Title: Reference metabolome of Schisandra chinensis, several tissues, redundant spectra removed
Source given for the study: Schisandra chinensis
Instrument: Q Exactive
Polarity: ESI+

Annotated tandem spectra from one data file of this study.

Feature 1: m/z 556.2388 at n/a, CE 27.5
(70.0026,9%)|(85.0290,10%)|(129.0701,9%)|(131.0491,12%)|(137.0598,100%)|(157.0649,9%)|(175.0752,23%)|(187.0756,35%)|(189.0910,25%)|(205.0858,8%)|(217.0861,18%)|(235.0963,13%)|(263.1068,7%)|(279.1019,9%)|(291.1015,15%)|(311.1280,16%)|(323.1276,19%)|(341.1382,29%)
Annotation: Fragment formulas: 189.0910 C12H13O2+, 187.0756 C12H11O2+, 175.0752 C11H11O2+, 137.0598 C8H9O2+. [M+NH4]+ of C26H34O12; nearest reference COc1cc(C(O)C2COC(c3ccc(OC4OC(CO)C(O)C(O)C4O)c(OC)c3)C2CO)ccc1O, or a close isomer. Could also be olivil 4-O-glucopyranoside (COc1cc(CC2(O)COC(c3ccc(OC4OC(CO)C(O)C(O)C4O)c(OC)c3)C2CO)ccc1O).

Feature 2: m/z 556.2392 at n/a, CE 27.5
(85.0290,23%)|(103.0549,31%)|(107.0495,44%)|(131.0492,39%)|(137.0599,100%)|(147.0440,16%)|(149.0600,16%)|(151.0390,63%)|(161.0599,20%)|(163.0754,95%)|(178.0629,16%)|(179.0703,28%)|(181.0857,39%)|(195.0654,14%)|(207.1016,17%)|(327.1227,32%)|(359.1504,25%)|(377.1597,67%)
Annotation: Peaks explained: 377.1597 C20H25O7+, 163.0754 C10H11O2+, 151.0390 C8H7O3+, 137.0599 C8H9O2+, 131.0492 C9H7O+, 107.0495 C7H7O+. C26H38NO12+; most likely C26H34O12 as [M+NH4]+. No structure assigned.
Chance of each structure for C26H34O12 [M+NH4]+: COc1cc(CCCO)ccc1OC(CO)C(=O)c1ccc(OC2OC(CO)C(O)C(O)C2O)c(OC)c1 (in silico), p=0.10; none of these, p=0.90

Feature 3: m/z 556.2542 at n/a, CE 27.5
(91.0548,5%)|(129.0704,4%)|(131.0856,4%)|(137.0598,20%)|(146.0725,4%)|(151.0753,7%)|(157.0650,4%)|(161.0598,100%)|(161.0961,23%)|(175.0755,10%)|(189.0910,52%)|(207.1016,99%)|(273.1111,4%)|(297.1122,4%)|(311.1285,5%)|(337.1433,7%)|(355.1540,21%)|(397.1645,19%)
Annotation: Main product ions: 355.1540 C21H23O5+, 207.1016 C12H15O3+, 189.0910 C12H13O2+, 161.0961 C11H13O+, 161.0598 C10H9O2+, 137.0598 C8H9O2+. The ion is C30H38NO9+.

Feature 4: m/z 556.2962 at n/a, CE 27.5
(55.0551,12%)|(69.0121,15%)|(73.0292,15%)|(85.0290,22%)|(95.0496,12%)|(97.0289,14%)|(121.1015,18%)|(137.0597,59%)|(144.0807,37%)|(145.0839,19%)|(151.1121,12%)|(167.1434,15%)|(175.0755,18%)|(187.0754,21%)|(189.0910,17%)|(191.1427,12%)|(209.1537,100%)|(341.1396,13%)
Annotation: Fragment formulas: 209.1537 C13H21O2+, 187.0754 C12H11O2+, 175.0755 C11H11O2+, 137.0597 C8H9O2+, 121.1015 C9H13+, 85.0290 C4H5O2+. The ion is C24H46NO13+.

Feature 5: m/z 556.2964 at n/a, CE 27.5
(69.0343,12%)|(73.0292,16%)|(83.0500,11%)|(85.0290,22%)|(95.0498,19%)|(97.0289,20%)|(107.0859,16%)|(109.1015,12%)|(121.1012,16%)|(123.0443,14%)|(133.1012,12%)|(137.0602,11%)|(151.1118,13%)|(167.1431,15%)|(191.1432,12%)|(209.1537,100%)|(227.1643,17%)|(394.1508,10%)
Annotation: Peaks explained: 209.1537 C13H21O2+, 97.0289 C5H5O2+, 95.0498 C6H7O+, 85.0290 C4H5O2+. The ion is C24H46NO13+.

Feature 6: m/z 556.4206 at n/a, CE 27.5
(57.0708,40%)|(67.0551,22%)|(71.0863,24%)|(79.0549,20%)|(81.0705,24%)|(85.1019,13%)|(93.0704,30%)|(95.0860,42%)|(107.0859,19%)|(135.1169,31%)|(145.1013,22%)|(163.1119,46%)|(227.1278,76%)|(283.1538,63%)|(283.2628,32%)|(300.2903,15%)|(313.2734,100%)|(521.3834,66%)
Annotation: Peaks explained: 313.2734 C19H37O3+, 227.1278 C12H19O4+. C31H58NO7+; most likely C31H54O7 as [M+NH4]+. No structure assigned.

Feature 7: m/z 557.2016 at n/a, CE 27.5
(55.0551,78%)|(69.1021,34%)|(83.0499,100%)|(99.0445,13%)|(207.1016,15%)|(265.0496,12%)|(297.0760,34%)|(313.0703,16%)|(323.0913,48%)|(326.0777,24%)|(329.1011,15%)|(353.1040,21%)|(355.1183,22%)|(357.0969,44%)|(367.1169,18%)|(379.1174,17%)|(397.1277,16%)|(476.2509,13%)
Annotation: Assigned ions: 357.0969 C19H17O7+, 355.1183 C20H19O6+, 323.0913 C19H15O5+, 297.0760 C17H13O5+, 83.0499 C5H7O+, 55.0551 C4H7+. The ion is C29H33O11+.

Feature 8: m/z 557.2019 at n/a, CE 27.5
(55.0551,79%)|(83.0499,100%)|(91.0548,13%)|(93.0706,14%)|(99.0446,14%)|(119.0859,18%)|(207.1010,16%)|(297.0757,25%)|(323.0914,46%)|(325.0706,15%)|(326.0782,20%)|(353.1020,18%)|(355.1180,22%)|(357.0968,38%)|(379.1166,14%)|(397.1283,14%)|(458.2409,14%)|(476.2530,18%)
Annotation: Assigned ions: 357.0968 C19H17O7+, 355.1180 C20H19O6+, 323.0914 C19H15O5+, 297.0757 C17H13O5+, 83.0499 C5H7O+, 55.0551 C4H7+. The ion is C29H33O11+.

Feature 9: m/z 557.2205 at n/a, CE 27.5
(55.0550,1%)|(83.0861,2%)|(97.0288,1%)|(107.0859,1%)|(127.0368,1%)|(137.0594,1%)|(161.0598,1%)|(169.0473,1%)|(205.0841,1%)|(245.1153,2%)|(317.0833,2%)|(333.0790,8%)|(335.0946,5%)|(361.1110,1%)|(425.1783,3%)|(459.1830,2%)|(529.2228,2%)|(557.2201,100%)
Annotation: Fragments: 425.1783 C19H30NaO9+, 335.0946 C11H20NaO10+, 333.0790 C11H18NaO10+, 245.1153 C13H18NaO3+, 107.0859 C8H11+, 83.0861 C6H11+. C24H38NaO13+; most likely C24H38O13 as [M+Na]+. No structure assigned.

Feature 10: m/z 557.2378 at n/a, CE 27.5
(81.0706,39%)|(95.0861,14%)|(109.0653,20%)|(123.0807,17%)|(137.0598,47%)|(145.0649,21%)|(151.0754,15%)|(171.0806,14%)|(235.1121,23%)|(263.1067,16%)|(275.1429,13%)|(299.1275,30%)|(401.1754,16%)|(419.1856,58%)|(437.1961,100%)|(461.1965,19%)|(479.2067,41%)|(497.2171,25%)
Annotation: Main product ions: 479.2067 C28H31O7+, 437.1961 C26H29O6+, 419.1856 C26H27O5+, 137.0598 C8H9O2+. The ion is C30H37O10+.

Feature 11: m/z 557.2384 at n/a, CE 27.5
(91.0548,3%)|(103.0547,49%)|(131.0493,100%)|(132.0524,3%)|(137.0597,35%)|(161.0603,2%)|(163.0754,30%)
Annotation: Fragments: 163.0754 C10H11O2+, 137.0597 C8H9O2+, 131.0493 C9H7O+, 103.0547 C8H7+. The ion is C30H37O10+.

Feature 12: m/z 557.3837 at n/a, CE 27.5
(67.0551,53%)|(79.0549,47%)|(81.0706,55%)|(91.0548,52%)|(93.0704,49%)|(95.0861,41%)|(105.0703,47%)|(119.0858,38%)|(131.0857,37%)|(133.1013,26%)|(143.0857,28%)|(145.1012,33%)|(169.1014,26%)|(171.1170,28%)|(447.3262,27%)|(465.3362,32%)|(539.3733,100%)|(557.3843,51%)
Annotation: The ion is C34H53O6+.

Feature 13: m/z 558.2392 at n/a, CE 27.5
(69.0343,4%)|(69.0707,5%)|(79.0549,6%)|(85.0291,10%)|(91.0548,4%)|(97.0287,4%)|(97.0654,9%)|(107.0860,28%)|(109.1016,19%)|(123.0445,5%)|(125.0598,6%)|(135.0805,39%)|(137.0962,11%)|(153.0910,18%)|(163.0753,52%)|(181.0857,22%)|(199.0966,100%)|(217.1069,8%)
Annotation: Assigned ions: 199.0966 C10H15O4+, 163.0753 C10H11O2+. C22H40NO15+; most likely C22H36O15 as [M+NH4]+. No structure assigned.

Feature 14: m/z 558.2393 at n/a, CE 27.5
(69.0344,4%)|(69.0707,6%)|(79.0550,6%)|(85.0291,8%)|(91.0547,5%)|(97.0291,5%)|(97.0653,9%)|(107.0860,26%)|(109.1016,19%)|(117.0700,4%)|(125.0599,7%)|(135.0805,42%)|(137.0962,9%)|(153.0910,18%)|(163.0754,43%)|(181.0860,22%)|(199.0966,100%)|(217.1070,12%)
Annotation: Fragments: 199.0966 C10H15O4+, 163.0754 C10H11O2+. C22H40NO15+; most likely C22H36O15 as [M+NH4]+. No structure assigned.

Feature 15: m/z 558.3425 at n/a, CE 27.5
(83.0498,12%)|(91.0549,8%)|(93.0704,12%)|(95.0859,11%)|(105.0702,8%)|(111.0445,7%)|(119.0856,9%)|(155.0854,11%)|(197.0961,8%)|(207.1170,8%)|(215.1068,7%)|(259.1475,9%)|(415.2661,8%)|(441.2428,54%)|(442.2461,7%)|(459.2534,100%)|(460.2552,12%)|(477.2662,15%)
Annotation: Assigned ions: 459.2534 C30H35O4+, 441.2428 C30H33O3+, 93.0704 C7H9+, 83.0498 C5H7O+. C32H48NO7+; most likely C32H44O7 as [M+NH4]+. No structure assigned.

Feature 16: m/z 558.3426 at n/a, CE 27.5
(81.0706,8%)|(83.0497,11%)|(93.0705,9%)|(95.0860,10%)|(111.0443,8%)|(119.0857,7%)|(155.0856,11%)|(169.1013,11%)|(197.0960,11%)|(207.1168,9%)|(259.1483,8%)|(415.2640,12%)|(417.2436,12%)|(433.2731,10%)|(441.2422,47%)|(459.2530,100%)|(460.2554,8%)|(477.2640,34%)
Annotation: Assigned ions: 477.2640 C30H37O5+, 459.2530 C30H35O4+, 441.2422 C30H33O3+. C32H48NO7+; most likely C32H44O7 as [M+NH4]+. No structure assigned.

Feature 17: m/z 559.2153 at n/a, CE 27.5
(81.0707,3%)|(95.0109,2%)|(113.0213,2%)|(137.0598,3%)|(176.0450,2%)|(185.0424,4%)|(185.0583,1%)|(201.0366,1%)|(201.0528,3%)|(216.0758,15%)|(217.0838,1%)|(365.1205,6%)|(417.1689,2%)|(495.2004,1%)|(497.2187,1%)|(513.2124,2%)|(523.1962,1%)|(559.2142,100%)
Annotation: Fragment formulas: 365.1205 C16H22NaO8+, 185.0424 C6H10NaO5+, 137.0598 C8H9O2+. C27H36NaO11+; most likely C27H36O11 as [M+Na]+. No structure assigned.
Chance of each structure for C27H36O11 [M+Na]+: C=CCc1cc(OC)c(OC(C)C(OC2OC(CO)C(O)C(O)C2O)c2ccc(O)c(OC)c2)c(OC)c1 (in silico), p=0.13; C=CCc1cc(OC)c(OC(C)C(O)c2ccc(OC3OC(CO)C(O)C(O)C3O)c(OC)c2)c(OC)c1 (in silico), p=0.06; none of these, p=0.81

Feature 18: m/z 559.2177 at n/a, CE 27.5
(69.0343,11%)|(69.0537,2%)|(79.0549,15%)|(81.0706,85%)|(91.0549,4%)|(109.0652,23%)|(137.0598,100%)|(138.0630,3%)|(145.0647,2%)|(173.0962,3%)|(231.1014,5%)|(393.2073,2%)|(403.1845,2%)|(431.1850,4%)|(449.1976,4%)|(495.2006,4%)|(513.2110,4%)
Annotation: Fragment formulas: 137.0598 C8H9O2+, 81.0706 C6H9+. C29H35O11+; most likely C29H34O11 as [M+H]+. No structure assigned.
Chance of each structure for C29H34O11 [M+H]+: CC1=CC(=CC(C)C(=O)C2(C)CCC34OC(O)(C2)C(=O)C3C2CC3C(C)(C)OC5CC(=O)OC53C4(O)O2)OC1=O, p=0.06; CC1=CC(=CC(C)C(=O)C2(C)CCC34OC(=O)C(O)(C2)C3C2CC3C(C)(C)OC5CC(=O)OC53C4(O)O2)OC1=O, p=0.06; none of these, p=0.88

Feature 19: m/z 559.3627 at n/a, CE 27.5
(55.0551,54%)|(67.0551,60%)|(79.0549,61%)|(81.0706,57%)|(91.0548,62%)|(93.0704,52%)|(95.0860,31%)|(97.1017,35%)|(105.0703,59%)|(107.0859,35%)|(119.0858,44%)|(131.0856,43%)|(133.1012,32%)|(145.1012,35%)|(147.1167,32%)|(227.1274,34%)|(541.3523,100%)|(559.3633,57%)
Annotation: Assigned ions: 541.3523 C33H49O6+, 91.0548 C7H7+. The ion is C33H51O7+.

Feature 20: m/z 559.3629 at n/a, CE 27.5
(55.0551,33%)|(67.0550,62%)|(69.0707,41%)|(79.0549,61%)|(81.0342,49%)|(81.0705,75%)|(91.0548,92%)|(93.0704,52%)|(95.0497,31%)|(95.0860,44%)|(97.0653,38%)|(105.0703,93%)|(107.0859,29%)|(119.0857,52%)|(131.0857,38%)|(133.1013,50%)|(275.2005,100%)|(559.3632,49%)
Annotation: Best ion formula, uncertain: C33H51O7+.

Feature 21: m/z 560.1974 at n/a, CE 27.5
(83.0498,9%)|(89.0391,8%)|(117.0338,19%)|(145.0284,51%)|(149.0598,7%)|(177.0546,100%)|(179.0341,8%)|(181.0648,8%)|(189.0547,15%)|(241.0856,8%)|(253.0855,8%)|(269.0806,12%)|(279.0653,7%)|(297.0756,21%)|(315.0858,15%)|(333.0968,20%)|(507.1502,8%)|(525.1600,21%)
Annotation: Peaks explained: 525.1600 C24H29O13+, 297.0756 C17H13O5+, 177.0546 C10H9O3+, 145.0284 C9H5O2+. The ion is C24H34NO14+.

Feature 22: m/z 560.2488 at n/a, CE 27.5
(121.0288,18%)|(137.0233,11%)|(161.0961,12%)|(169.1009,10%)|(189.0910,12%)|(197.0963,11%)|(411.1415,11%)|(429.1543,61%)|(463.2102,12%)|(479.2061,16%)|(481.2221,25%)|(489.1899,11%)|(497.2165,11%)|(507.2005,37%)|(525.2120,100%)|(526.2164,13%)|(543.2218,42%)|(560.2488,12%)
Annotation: Peaks explained: 543.2218 C29H35O10+, 525.2120 C29H33O9+, 429.1543 C23H25O8+. C29H38NO10+; most likely C29H34O10 as [M+NH4]+. No structure assigned.

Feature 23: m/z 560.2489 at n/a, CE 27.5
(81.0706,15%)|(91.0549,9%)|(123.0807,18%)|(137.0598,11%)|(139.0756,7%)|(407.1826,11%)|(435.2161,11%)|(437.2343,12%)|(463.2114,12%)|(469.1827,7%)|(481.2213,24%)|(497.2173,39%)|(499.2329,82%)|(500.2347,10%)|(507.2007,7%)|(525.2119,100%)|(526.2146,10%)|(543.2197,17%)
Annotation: Assigned ions: 525.2119 C29H33O9+, 499.2329 C28H35O8+, 497.2173 C28H33O8+, 437.2343 C27H33O5+, 123.0807 C8H11O+, 81.0706 C6H9+. C29H38NO10+; most likely C29H34O10 as [M+NH4]+. No structure assigned.
Chance of each structure for C29H34O10 [M+NH4]+: CC1C(=O)OC2C1OC13OC4(CCC5(C)C(=O)C(C)(O)C2C51)CC12OC(=O)CC1OC(C)(C)C2CC=C4C3=O, p=0.15; schirubridilactone D, CC1C(=O)OC2C1OC13OC4(CCC5(C)C(=O)C(C)C2C51)CC12OC(=O)CC1OC(C)(C)C2CC1OC14C3=O, p=0.07; none of these, p=0.78

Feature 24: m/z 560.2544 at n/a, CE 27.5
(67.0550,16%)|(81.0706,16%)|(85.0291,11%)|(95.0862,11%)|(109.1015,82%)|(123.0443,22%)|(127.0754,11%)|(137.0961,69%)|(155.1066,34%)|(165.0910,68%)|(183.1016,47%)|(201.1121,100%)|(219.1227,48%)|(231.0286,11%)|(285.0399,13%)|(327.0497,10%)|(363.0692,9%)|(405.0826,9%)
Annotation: Peaks explained: 201.1121 C10H17O4+, 165.0910 C10H13O2+, 137.0961 C9H13O+, 109.1015 C8H13+. C22H42NO15+; most likely C22H38O15 as [M+NH4]+. No structure assigned.

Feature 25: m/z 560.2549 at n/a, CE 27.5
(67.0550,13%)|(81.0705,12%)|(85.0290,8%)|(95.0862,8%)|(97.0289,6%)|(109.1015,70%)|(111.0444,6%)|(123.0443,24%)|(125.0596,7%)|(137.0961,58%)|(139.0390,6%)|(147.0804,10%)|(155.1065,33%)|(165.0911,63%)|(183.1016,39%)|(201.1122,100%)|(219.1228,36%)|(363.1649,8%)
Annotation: Assigned ions: 201.1122 C10H17O4+, 165.0911 C10H13O2+, 109.1015 C8H13+. C22H42NO15+; most likely C22H38O15 as [M+NH4]+. No structure assigned.

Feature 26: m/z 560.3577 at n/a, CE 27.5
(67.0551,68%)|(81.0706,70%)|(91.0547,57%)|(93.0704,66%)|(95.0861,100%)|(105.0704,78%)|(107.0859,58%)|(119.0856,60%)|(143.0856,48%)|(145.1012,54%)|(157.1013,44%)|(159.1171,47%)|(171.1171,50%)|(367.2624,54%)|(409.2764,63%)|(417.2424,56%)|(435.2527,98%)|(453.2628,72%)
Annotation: Assigned ions: 105.0704 C8H9+, 95.0861 C7H11+, 81.0706 C6H9+, 67.0551 C5H7+. The ion is C32H50NO7+.

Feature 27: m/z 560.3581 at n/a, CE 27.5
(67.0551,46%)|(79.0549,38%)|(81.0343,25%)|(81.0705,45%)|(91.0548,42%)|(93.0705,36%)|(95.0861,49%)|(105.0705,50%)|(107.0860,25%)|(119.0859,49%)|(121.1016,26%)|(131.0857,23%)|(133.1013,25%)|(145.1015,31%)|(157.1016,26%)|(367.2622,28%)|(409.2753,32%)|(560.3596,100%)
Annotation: The ion is C32H50NO7+.

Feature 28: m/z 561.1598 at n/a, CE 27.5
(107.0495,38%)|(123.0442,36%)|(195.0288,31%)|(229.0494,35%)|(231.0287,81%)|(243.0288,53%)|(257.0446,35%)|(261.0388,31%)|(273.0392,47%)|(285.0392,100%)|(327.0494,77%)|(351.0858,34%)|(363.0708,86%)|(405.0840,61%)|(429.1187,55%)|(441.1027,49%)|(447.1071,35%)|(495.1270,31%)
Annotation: Fragment formulas: 363.0708 C17H15O9+, 327.0494 C17H11O7+, 285.0392 C15H9O6+, 231.0287 C12H7O5+. The ion is C27H29O13+.

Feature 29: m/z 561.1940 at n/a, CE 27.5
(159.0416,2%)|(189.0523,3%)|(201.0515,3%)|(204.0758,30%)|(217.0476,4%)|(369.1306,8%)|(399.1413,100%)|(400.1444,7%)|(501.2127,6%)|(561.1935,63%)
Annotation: Assigned ions: 399.1413 C20H24NaO7+, 369.1306 C19H22NaO6+. C26H34NaO12+; most likely C26H34O12 as [M+Na]+. No structure assigned.
Chance of each structure for C26H34O12 [M+Na]+: COc1cc(CCCO)ccc1OC(CO)C(=O)c1ccc(OC2OC(CO)C(O)C(O)C2O)c(OC)c1 (in silico), p=0.14; none of these, p=0.86
